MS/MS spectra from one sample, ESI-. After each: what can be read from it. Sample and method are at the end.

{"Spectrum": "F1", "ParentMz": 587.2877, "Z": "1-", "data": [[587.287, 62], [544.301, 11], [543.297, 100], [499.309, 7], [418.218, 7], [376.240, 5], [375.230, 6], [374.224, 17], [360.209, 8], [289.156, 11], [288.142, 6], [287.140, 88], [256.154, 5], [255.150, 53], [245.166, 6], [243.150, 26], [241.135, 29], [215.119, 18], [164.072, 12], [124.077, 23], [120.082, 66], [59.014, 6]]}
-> Ion C33H39N4O6-, likely [M-H]- of C33H40N4O6; structure open. Class: Tetrapyrroles and derivatives. Confidence 1.00. Observed at 657 s. CE 30.
Assigned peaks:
- m/z 59.014 C2H3O2-
- m/z 120.082 C8H10N-
- m/z 124.077 C7H10NO-
- m/z 164.072 C9H10NO2-
- m/z 215.119 C13H15N2O-
- m/z 241.135 C15H17N2O-
- m/z 243.150 C15H19N2O-
- m/z 245.166 C15H21N2O-
- m/z 255.150 C16H19N2O-
- m/z 287.140 C16H19N2O3-
- m/z 289.156 C16H21N2O3-
- m/z 374.224 C24H28N3O-
- m/z 376.240 C24H30N3O-
- m/z 418.218 C30H28NO-
- m/z 499.309 C31H39N4O2- loss of C2O4
- m/z 543.297 C32H39N4O4- loss of CO2
- m/z 587.287 C33H39N4O6- precursor
Structure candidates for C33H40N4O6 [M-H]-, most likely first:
- CCC1=C(C)C(C=c2[nH]c(=Cc3[nH]c(CC4NC(=O)C(C)=C4CC)c(C)c3CCC(=O)O)c(CCC(=O)O)c2C)=NC1=O (0.26)
- C=CC1=C(C)C(=O)NC1Cc1[nH]c(Cc2[nH]c3c(c2C)C(=O)CC3=C2NC(C(=O)O)C(C)C2CCC(=O)O)c(CC)c1C (0.07)
- CCC1=C(C)C(=O)NC1=Cc1[nH]c(Cc2[nH]c(C=C3NC(=O)C(C)=C3CC)c(CCC(=O)O)c2C)c(C)c1CCC(=O)O (0.04)
- none of these (0.63)

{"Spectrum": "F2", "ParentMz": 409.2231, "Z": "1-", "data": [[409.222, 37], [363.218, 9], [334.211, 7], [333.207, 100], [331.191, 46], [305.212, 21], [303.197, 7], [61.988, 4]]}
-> Ion formula C22H33O7-; adduct and structure open. Confidence 0.98. Observed at 658 s. CE 30.
Assigned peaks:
- m/z 303.197 C19H27O3-
- m/z 305.212 C19H29O3-
- m/z 331.191 C20H27O4- loss of C2H6O3
- m/z 333.207 C20H29O4- loss of C2H4O3
- m/z 363.218 C21H31O5- loss of CH2O2
- m/z 409.222 C22H33O7- precursor

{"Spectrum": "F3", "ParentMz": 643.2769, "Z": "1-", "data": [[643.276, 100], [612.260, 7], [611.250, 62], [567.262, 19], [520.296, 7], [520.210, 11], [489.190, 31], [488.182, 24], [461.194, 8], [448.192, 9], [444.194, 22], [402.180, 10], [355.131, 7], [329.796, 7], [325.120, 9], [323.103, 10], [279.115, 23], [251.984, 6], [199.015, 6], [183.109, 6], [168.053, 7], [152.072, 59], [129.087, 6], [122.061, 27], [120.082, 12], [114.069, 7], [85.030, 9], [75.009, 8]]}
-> Ion C35H39N4O8-, likely [M-H]- of C35H40N4O8; structure open. Class: Tetrapyrroles and derivatives. Confidence 0.95. Observed at 659 s. CE 30.
Assigned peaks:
- m/z 75.009 C2H3O3-
- m/z 85.030 C4H5O2-
- m/z 120.082 C8H10N-
- m/z 122.061 C7H8NO-
- m/z 152.072 C8H10NO2-
- m/z 279.115 C17H15N2O2-
- m/z 323.103 C18H15N2O4-
- m/z 402.180 C21H26N2O6-•
- m/z 448.192 C30H26NO3-
- m/z 461.194 C26H27N3O5-•
- m/z 488.182 C27H26N3O6-
- m/z 489.190 C29H29O7-
- m/z 611.250 C34H35N4O7- loss of CH4O
- m/z 612.260 C34H36N4O7-•
- m/z 643.276 C35H39N4O8- precursor
Structure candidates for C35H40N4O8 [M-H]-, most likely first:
- C=CC1=C(C)C(Cc2[nH]c(C3c4[nH]c(Cc5[nH]c(C=O)c(C)c5CCO)c(C)c4C(=O)C3C(=O)OC)c(CCC(=O)O)c2C)NC1=O (0.29)
- none of these (0.71)

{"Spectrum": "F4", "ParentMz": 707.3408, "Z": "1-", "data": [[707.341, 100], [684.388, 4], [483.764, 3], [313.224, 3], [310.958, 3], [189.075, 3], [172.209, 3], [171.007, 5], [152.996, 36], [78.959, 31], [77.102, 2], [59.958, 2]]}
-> Not annotated. Observed at 659 s. CE 30.

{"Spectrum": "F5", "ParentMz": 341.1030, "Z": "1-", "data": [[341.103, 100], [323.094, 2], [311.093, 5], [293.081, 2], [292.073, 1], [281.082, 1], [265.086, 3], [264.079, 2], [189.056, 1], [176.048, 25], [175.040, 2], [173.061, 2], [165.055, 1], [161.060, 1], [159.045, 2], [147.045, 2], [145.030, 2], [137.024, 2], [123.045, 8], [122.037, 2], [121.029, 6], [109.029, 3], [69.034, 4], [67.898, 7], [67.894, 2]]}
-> Ion C19H17O6-, likely [M-H]- of C19H18O6; structure open. Confidence 0.98. Observed at 660 s. CE 30.
Assigned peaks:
- m/z 69.034 C4H5O-
- m/z 109.029 C6H5O2-
- m/z 121.029 C7H5O2-
- m/z 123.045 C7H7O2-
- m/z 137.024 C7H5O3-
- m/z 145.030 C9H5O2-
- m/z 147.045 C9H7O2-
- m/z 159.045 C10H7O2-
- m/z 161.060 C10H9O2-
- m/z 165.055 C9H9O3-
- m/z 173.061 C11H9O2-
- m/z 175.040 C10H7O3-
- m/z 176.048 C10H8O3-•
- m/z 189.056 C11H9O3-
- m/z 281.082 C17H13O4- loss of C2H4O2
- m/z 293.081 C18H13O4- loss of CH4O2
- m/z 311.093 C18H15O5- loss of CH2O
- m/z 341.103 C19H17O6- precursor
Structure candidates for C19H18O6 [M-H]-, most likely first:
- sesamin monocatechol, Oc1ccc(C2OCC3C(c4ccc5c(c4)OCO5)OCC23)cc1O (0.26)
- none of these (0.74)

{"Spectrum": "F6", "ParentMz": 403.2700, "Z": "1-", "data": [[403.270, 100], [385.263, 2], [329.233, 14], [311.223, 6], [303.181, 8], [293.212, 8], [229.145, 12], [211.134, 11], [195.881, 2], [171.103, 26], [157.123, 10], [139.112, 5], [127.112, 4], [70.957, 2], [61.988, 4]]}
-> Ion formula C21H39O7-; adduct and structure open. Class: Fatty Acyls. Confidence 1.00. Observed at 663 s. CE 30.
Assigned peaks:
- m/z 127.112 C8H15O-
- m/z 139.112 C9H15O-
- m/z 157.123 C9H17O2-
- m/z 171.103 C9H15O3-
- m/z 211.134 C12H19O3-
- m/z 229.145 C12H21O4-
- m/z 293.212 C18H29O3-
- m/z 303.181 C15H27O6-
- m/z 311.223 C18H31O4- loss of C3H8O3
- m/z 329.233 C18H33O5- loss of C3H6O2
- m/z 403.270 C21H39O7- precursor

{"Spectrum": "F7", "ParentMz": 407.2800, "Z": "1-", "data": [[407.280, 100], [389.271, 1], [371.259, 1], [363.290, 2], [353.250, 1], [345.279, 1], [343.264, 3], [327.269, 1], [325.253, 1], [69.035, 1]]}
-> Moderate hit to cholic acid, CC(CCC(=O)O)C1CCC2C3C(O)CC4CC(O)CCC4(C)C3CC(O)C12C; C24H40O5 as [M-H]-. The formula is firmer than the structure. Belongs to Lipids and lipid-like molecules > Steroids and steroid derivatives. Observed at 664 s. CE 30.
Assigned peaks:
- m/z 325.253 C23H33O- loss of CH6O4
- m/z 327.269 C23H35O- loss of CH4O4
- m/z 343.264 C23H35O2- loss of CH2O2 + H2O
- m/z 345.279 C23H37O2- loss of CH2O3
- m/z 363.290 C23H39O3- loss of CO2
- m/z 371.259 C24H35O3- loss of 2 H2O
- m/z 407.280 C24H39O5- precursor

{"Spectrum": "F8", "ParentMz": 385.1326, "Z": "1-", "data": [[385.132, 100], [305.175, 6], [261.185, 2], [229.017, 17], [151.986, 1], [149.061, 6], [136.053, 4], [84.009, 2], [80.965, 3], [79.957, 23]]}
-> Ion C18H25O7S-, likely [M-H]- of C18H26O7S; structure open. Class: Benzopyrans. Confidence 0.99. Observed at 665 s. CE 30.
Assigned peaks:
- m/z 80.965 HO3S-
- m/z 136.053 C8H8O2-•
- m/z 149.061 C9H9O2-
- m/z 229.017 C9H9O5S-
- m/z 261.185 C17H25O2-
- m/z 305.175 C18H25O4- loss of SO3
- m/z 385.132 C18H25O7S- precursor
Structure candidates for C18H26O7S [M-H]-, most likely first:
- Cc1c(OS(=O)(=O)O)cc2c(c1C)OC(C)(CCCC(C)C(=O)O)CC2 (in silico) (0.20)
- none of these (0.80)

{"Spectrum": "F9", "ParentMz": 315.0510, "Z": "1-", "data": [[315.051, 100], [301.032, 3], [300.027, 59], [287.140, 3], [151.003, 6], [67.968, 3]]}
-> Neutral formula C16H12O7 ([M-H]-); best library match Isorhamnetin, SMILES COc1cc(-c2oc3cc(O)cc(O)c3c(=O)c2O)ccc1O. Alternative with the same formula: Tamarixetin (COc1ccc(-c2oc3cc(O)cc(O)c3c(=O)c2O)cc1O). Belongs to Phenylpropanoids and polyketides > Flavonoids. Observed at 665 s. CE 30.
Assigned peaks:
- m/z 300.027 C15H8O7-•
- m/z 315.051 C16H11O7- precursor

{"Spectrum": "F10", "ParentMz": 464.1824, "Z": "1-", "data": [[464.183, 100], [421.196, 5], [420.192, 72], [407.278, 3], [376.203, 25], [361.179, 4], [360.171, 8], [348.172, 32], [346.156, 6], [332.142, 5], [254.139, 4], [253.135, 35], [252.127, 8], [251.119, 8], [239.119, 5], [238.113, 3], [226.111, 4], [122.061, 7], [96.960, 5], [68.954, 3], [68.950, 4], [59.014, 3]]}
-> Ion C25H26N3O6-, likely [M-H]- of C25H27N3O6; structure open. Class: Tetrapyrroles and derivatives. Confidence 0.98. Observed at 665 s. CE 30.
Assigned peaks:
- m/z 59.014 C2H3O2-
- m/z 122.061 C7H8NO-
- m/z 239.119 C15H15N2O-
- m/z 251.119 C16H15N2O-
- m/z 252.127 C16H16N2O-•
- m/z 253.135 C16H17N2O-
- m/z 346.156 C21H20N3O2-
- m/z 348.172 C21H22N3O2-
- m/z 360.171 C22H22N3O2-
- m/z 376.203 C23H26N3O2- loss of C2O4
- m/z 420.192 C24H26N3O4- loss of CO2
- m/z 464.183 C25H26N3O6- precursor
Structure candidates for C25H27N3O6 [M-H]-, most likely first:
- Uroerythrin, C=CC1=C(C)C(=O)N=C1C=c1[nH]c(=Cc2[nH]c(O)c(C)c2CCC(=O)O)c(CCC(=O)O)c1C (0.43)
- C=CC1=C(C)C(C=c2[nH]c(=Cc3[nH]c(O)c(C)c3CCC(=O)O)c(CCC(=O)O)c2C)=NC1=O (0.23)
- none of these (0.34)

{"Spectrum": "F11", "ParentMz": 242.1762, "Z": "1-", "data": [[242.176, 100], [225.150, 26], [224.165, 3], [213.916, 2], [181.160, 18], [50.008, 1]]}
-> Ion C13H24NO3-, likely [M-H]- of C13H25NO3; structure open. Class: Fatty Acyls. Confidence 1.00. Observed at 665 s. CE 30.
Assigned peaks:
- m/z 181.160 C12H21O- loss of CH3NO2
- m/z 224.165 C13H22NO2- loss of H2O
- m/z 225.150 C13H21O3- loss of NH3
- m/z 242.176 C13H24NO3- precursor
Structure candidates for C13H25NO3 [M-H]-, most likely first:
- 13-amino-13-oxotridecanoic acid, NC(=O)CCCCCCCCCCCC(=O)O (in silico) (0.17)
- none of these (0.83)

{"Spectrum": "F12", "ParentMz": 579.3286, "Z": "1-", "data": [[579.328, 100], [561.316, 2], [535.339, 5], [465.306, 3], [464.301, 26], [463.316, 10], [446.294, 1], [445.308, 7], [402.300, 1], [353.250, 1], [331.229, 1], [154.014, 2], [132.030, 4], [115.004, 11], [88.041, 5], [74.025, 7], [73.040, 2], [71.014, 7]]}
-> Ion formula C30H47N2O9-; adduct and structure open. Class: Steroids and steroid derivatives. Confidence 0.99. Observed at 667 s. CE 30.
Assigned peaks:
- m/z 71.014 C3H3O2-
- m/z 73.040 C2H5N2O-
- m/z 74.025 C2H4NO2-
- m/z 88.041 C3H6NO2-
- m/z 115.004 C4H3O4-
- m/z 132.030 C4H6NO4-
- m/z 154.014 C6H4NO4-
- m/z 402.300 C25H40NO3-
- m/z 445.308 C26H41N2O4-
- m/z 463.316 C26H43N2O5-
- m/z 464.301 C26H42NO6-
- m/z 535.339 C29H47N2O7- loss of CO2
- m/z 561.316 C30H45N2O8- loss of H2O
- m/z 579.328 C30H47N2O9- precursor

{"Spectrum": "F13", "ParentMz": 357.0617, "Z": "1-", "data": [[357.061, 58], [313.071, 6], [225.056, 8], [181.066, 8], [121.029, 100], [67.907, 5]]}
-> Ion C18H13O8-, likely [M-H]- of C18H14O8; structure open. Confidence 0.98. Observed at 667 s. CE 30.
Assigned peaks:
- m/z 121.029 C7H5O2-
- m/z 181.066 C13H9O-
- m/z 225.056 C14H9O3-
- m/z 313.071 C17H13O6- loss of CO2
- m/z 357.061 C18H13O8- precursor
Structure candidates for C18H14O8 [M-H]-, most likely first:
- 4-[2-(4-carboxybenzoyl)oxyethoxycarbonyl]benzoic acid, O=C(O)c1ccc(C(=O)OCCOC(=O)c2ccc(C(=O)O)cc2)cc1 (0.30)
- 3-[2-(3-carboxybenzoyl)oxyethoxycarbonyl]benzoic acid, O=C(O)c1cccc(C(=O)OCCOC(=O)c2cccc(C(=O)O)c2)c1 (0.05)
- none of these (0.65)

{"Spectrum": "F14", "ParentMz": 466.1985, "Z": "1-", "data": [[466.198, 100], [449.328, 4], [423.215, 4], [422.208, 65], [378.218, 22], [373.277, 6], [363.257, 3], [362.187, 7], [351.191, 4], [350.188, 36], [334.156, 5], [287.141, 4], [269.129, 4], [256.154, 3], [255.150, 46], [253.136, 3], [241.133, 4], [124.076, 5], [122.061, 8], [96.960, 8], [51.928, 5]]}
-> Ion C25H28N3O6-, likely [M-H]- of C25H29N3O6; structure open. Confidence 0.97. Observed at 674 s. CE 30.
Assigned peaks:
- m/z 122.061 C7H8NO-
- m/z 124.076 C7H10NO-
- m/z 255.150 C16H19N2O-
- m/z 269.129 C16H17N2O2-
- m/z 334.156 C20H20N3O2-
- m/z 350.188 C21H24N3O2-
- m/z 362.187 C22H24N3O2-
- m/z 378.218 C23H28N3O2- loss of C2O4
- m/z 422.208 C24H28N3O4- loss of CO2
- m/z 466.198 C25H28N3O6- precursor

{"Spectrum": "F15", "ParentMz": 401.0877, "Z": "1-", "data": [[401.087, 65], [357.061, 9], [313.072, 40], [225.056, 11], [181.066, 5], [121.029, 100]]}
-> Ion formula probably C20H17O9-. Confidence 0.66. Observed at 674 s. CE 30.
Assigned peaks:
- m/z 121.029 C7H5O2-
- m/z 181.066 C13H9O-
- m/z 225.056 C14H9O3-
- m/z 313.072 C17H13O6- loss of C3H4O3
- m/z 357.061 C18H13O8- loss of C2H4O
- m/z 401.087 C20H17O9- precursor
Structure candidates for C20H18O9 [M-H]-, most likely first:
- O=C(O)c1ccc(C(=O)OCCOC(=O)c2ccc(C(=O)OCCO)cc2)cc1 (0.34)
- O=C(O)c1ccc(C(=O)OCCOCCOC(=O)c2ccc(C(=O)O)cc2)cc1 (0.08)
- none of these (0.58)

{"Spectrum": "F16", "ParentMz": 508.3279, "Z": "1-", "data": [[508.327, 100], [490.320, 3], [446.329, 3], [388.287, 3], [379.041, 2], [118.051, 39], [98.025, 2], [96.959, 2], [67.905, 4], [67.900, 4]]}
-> Ion C28H46NO7-, likely [M-H]- of C28H47NO7; structure open. Class: Steroids and steroid derivatives. Confidence 0.92. Observed at 674 s. CE 30.
Assigned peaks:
- m/z 98.025 C4H4NO2-
- m/z 118.051 C4H8NO3-
- m/z 508.327 C28H46NO7- precursor
Structure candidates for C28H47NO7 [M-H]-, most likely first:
- CC(CCC(=O)NC(CCO)C(=O)O)C1CCC2C3C(O)CC4CC(O)CCC4(C)C3CC(O)C12C (in silico) (0.18)
- none of these (0.82)

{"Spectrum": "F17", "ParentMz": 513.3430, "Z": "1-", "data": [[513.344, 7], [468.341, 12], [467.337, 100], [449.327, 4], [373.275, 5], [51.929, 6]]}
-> Ion formula C28H49O8-; adduct and structure open. Class: Steroids and steroid derivatives. Confidence 1.00. Observed at 675 s. CE 30.
Assigned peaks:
- m/z 449.327 C27H45O5- loss of CH2O2 + H2O
- m/z 467.337 C27H47O6- loss of CH2O2
- m/z 513.344 C28H49O8- precursor

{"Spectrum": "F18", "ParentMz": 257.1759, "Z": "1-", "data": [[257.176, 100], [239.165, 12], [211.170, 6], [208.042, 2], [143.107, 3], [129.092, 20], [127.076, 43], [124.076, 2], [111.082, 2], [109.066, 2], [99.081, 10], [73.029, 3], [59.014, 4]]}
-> Ion formula C14H25O4-; adduct and structure open. Class: Fatty Acyls. Confidence 1.00. Observed at 676 s. CE 30.
Assigned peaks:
- m/z 59.014 C2H3O2-
- m/z 73.029 C3H5O2-
- m/z 99.081 C6H11O-
- m/z 109.066 C7H9O-
- m/z 111.082 C7H11O-
- m/z 127.076 C7H11O2-
- m/z 129.092 C7H13O2-
- m/z 143.107 C8H15O2-
- m/z 211.170 C13H23O2- loss of CH2O2
- m/z 239.165 C14H23O3- loss of H2O
- m/z 257.176 C14H25O4- precursor

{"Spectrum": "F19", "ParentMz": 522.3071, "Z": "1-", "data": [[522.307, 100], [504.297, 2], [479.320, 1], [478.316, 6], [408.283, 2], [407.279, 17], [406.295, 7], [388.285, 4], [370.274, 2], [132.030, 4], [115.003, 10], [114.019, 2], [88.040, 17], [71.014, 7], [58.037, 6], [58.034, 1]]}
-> [M-H]- of C28H45NO8. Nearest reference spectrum Asp-CA, CC(CCC(=O)NC(CC(=O)O)C(=O)O)C1CCC2C3C(O)CC4CC(O)CCC4(C)C3CC(O)C12C; the fit is partial, so an isomer is as likely. The spectrum does not separate it from Asp-bMCA (CC(CCC(=O)NC(CC(=O)O)C(=O)O)C1CCC2C3C(O)C(O)C4CC(O)CCC4(C)C3CCC12C). Observed at 677 s. CE 30.
Assigned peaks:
- m/z 88.040 C3H6NO2-
- m/z 114.019 C4H4NO3-
- m/z 115.003 C4H3O4-
- m/z 132.030 C4H6NO4-
- m/z 370.274 C24H36NO2-
- m/z 388.285 C24H38NO3-
- m/z 406.295 C24H40NO4-
- m/z 407.279 C24H39O5-
- m/z 478.316 C27H44NO6- loss of CO2
- m/z 504.297 C28H42NO7- loss of H2O
- m/z 522.307 C28H44NO8- precursor

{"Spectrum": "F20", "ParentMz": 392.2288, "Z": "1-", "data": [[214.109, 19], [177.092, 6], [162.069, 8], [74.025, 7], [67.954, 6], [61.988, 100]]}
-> Precursor ion composition C18H34NO8-; no structure assigned. Observed at 679 s. CE 30.
Assigned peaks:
- m/z 74.025 C2H4NO2-
- m/z 177.092 C11H13O2-
- m/z 214.109 C10H16NO4-

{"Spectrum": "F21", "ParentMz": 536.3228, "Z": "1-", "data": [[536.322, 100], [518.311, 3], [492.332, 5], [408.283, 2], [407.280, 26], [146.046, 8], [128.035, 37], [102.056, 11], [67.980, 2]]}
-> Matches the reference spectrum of Glu-CA. Formula C29H47NO8, ion [M-H]-, structure CC(CCC(=O)NC(CCC(=O)O)C(=O)O)C1CCC2C3C(O)CC4CC(O)CCC4(C)C3CC(O)C12C. Alternative with the same formula: Glu-aMCA (CC(CCC(=O)NC(CCC(=O)O)C(=O)O)C1CCC2C3C(O)C(O)C4CC(O)CCC4(C)C3CCC12C). Observed at 680 s. CE 30.
Assigned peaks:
- m/z 102.056 C4H8NO2-
- m/z 128.035 C5H6NO3-
- m/z 146.046 C5H8NO4-
- m/z 407.280 C24H39O5-
- m/z 492.332 C28H46NO6- loss of CO2
- m/z 518.311 C29H44NO7- loss of H2O
- m/z 536.322 C29H46NO8- precursor

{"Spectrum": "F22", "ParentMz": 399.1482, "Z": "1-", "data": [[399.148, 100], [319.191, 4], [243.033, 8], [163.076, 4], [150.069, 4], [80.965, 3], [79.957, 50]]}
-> Ion C19H27O7S-, likely [M-H]- of C19H28O7S; structure open. Class: Benzopyrans. Confidence 0.98. Observed at 681 s. CE 30.
Assigned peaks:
- m/z 80.965 HO3S-
- m/z 163.076 C10H11O2-
- m/z 243.033 C10H11O5S-
- m/z 319.191 C19H27O4- loss of SO3
- m/z 399.148 C19H27O7S- precursor
Structure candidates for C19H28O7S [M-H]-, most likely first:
- Cc1c(C)c2c(c(C)c1OS(=O)(=O)O)CCC(C)(CCCC(C)C(=O)O)O2 (in silico) (0.23)
- none of these (0.77)

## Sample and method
Acquired on: Thermo Scientific Q Exactive Plus
Repository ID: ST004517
